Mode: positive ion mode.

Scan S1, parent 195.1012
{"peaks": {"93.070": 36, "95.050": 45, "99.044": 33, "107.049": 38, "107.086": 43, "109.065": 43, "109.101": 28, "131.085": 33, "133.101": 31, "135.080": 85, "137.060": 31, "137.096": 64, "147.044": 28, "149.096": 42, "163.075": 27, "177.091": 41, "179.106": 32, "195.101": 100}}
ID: Composition C11H15O3+; not identified further. Observed at 124 s.
Peaks: 93.070 = C7H9+ | 95.050 = C6H7O+ | 99.044 = C5H7O2+ (loss of C6H8O) | 107.049 = C7H7O+ (loss of C4H8O2) | 107.086 = C8H11+ (loss of C3H4O3) | 109.065 = C7H9O+ (loss of C4H6O2) | 109.101 = C8H13+ (loss of C3H2O3) | 131.085 = C10H11+ (loss of CH2O2 + H2O) | 137.060 = C8H9O2+ (loss of C3H6O) | 137.096 = C9H13O+ (loss of C2H2O2) | 147.044 = C9H7O2+ (loss of C2H8O) | 163.075 = C10H11O2+ (loss of CH4O) | 177.091 = C11H13O2+ (loss of H2O) | 195.101 = C11H15O3+ (precursor)

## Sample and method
Source given for the study: drinking fountain
Instrument: Q Exactive
Preparation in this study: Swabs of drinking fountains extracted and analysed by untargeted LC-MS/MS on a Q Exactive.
Material: drinking fountain swab
Setting: public drinking fountain
Data set: Wide MS Course Human Habitat Group 5
